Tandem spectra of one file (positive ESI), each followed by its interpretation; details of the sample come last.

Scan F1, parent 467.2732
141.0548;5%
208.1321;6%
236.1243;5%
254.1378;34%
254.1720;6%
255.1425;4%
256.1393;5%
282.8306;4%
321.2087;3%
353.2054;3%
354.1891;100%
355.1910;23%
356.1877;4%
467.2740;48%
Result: Likely formula C22H40N2O7 ([M+Na]+, ion C22H40N2NaO7+). Likely class: Peptidomimetics. Confidence 0.90. Retention 371 s.
Fragment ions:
- m/z 141.0548 C7H9O3+
- m/z 236.1243 C11H19NNaO3+
- m/z 254.1720 C12H25NNaO3+
- m/z 467.2740 C22H40N2NaO7+ precursor

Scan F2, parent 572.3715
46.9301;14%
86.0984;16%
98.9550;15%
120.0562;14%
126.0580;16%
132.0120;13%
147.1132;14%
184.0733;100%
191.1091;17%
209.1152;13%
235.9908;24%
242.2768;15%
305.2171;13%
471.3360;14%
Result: [M+H]+ of LPC 22:4, C30H54NO7P (rule-based lipid annotation). Retention 418 s.
Fragment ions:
- m/z 184.0733 C5H15NO4P+

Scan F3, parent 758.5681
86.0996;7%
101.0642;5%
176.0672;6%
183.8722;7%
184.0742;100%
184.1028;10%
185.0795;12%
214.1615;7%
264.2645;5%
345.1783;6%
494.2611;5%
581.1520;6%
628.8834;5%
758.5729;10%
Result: Fragments are those of a phosphatidylcholine. Mass fits PC 34:2, C42H80NO8P, as [M+H]+. Only the total of carbons and double bonds is known. Retention 423 s.

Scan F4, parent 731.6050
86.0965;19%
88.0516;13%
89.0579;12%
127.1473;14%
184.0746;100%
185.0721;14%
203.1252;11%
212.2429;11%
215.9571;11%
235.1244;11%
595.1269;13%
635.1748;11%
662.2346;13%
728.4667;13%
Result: SM 36:1;O2, C41H83N2O6P, [M+H]+; sphingomyelin by its class-specific fragments. Retention 442 s.
Fragment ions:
- m/z 86.0965 C5H12N+
- m/z 127.1473 C9H19+

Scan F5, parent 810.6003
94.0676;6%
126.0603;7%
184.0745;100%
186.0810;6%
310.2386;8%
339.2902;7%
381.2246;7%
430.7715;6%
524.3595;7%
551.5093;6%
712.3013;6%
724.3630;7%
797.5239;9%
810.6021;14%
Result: Fragments are those of a phosphatidylcholine. Mass fits PC 38:4, C46H84NO8P, as [M+H]+. Retention 471 s.
Fragment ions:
- m/z 310.2386 C18H32NO3+
- m/z 339.2902 C21H39O3+
- m/z 810.6021 C46H85NO8P+ precursor

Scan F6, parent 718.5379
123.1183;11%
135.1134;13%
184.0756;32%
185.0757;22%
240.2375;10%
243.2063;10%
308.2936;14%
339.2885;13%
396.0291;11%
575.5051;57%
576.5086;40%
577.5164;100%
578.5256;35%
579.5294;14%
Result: Ion formula C39H77NO8P+; adduct and structure open. Likely class: Glycerophospholipids. Confidence 0.99. Retention 516 s.
Fragment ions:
- m/z 184.0756 C12H10NO+
- m/z 308.2936 C20H38NO+
- m/z 339.2885 C21H39O3+
- m/z 575.5051 C37H67O4+
- m/z 576.5086 C33H71NO4P+
- m/z 577.5164 C37H69O4+
- m/z 578.5256 C33H73NO4P+

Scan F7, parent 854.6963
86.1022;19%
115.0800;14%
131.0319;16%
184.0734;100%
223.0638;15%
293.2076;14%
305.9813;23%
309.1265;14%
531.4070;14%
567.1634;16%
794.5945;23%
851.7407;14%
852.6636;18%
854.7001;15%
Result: Level 3: PC O-42:3 | C50H96NO7P | [M+H]+. Retention 566 s.
Fragment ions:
- m/z 184.0734 C5H15NO4P+
- m/z 854.7001 C50H97NO7P+ precursor

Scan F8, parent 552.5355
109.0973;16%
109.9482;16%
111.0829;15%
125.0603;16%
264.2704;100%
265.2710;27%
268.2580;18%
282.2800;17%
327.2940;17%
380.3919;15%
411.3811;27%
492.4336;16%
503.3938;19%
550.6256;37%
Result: Lipid: Cer 18:1;O2/17:0 (C35H69NO3, [M+H]+). Double-bond positions are not determined. Retention 570 s.
Fragment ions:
- m/z 125.0603 C7H9O2+
- m/z 264.2704 C18H34N+
- m/z 282.2800 C18H36NO+
- m/z 380.3919 C25H50NO+
- m/z 411.3811 C26H51O3+

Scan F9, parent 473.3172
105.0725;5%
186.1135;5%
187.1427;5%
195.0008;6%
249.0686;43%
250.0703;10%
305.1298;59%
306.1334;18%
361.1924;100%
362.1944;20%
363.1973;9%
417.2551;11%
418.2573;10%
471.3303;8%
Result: Likely formula C29H45O3P ([M+H]+, ion C29H46O3P+). Likely class: Benzene and substituted derivatives. Confidence 0.90. Retention 586 s.
Chance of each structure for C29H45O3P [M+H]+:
- CC(C)(C)c1ccc(OP(C)(=O)Oc2ccc(C(C)(C)C)cc2C(C)(C)C)c(C(C)(C)C)c1: 0.25
- bis(2,4-ditert-butylphenyl) methyl phosphite, COP(Oc1ccc(C(C)(C)C)cc1C(C)(C)C)Oc1ccc(C(C)(C)C)cc1C(C)(C)C: 0.14
- Cc1cc(C(C)(C)C)c(OP(O)Oc2ccc(C(C)(C)C)cc2C(C)(C)C)c(C(C)(C)C)c1: 0.11
- other: 0.50
Fragment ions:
- m/z 305.1298 C17H22O3P+
- m/z 361.1924 C21H30O3P+
- m/z 417.2551 C25H38O3P+

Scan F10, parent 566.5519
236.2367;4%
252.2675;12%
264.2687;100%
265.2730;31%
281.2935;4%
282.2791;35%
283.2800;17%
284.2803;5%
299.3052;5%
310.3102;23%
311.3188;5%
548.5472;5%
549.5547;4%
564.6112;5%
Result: [M+H]+ of Cer 18:1;O2/18:0, C36H71NO3 (rule-based lipid annotation). Double-bond positions are not determined. Retention 660 s.
Fragment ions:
- m/z 236.2367 C16H30N+
- m/z 252.2675 C17H34N+
- m/z 264.2687 C18H34N+
- m/z 282.2791 C18H36NO+
- m/z 310.3102 C20H40NO+

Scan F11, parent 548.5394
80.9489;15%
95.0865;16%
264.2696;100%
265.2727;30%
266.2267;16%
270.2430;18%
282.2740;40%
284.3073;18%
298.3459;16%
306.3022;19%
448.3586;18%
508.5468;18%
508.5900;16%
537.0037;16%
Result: [M+H-H2O]+ of Cer 18:1;O2/18:0, C36H71NO3 (rule-based lipid annotation). Retention 662 s.
Fragment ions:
- m/z 95.0865 C7H11+
- m/z 264.2696 C18H34N+
- m/z 270.2430 C16H32NO2+
- m/z 298.3459 C20H44N+

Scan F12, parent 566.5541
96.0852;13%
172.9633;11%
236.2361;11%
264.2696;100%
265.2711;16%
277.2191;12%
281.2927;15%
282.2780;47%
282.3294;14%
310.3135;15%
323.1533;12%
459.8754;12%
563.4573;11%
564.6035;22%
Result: Cer 18:1;O2/18:0, C36H71NO3, [M+H]+; ceramide by its class-specific fragments. Retention 693 s.
Fragment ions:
- m/z 236.2361 C16H30N+
- m/z 264.2696 C18H34N+
- m/z 282.2780 C18H36NO+

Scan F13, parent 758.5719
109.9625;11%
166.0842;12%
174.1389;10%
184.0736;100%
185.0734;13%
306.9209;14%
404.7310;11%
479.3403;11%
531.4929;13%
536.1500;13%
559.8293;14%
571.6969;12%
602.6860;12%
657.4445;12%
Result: Lipid: PC 34:2 (C42H80NO8P, [M+H]+). Retention 809 s.
Fragment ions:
- m/z 184.0736 C5H15NO4P+
- m/z 657.4445 C36H66O8P+

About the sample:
Organism listed for the study: Homo sapiens
MS platform: maXis
Preparation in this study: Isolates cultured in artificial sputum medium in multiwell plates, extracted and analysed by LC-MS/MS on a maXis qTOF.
Material: culture
Medium: artificial sputum medium
Project: CF Strains ASM Media
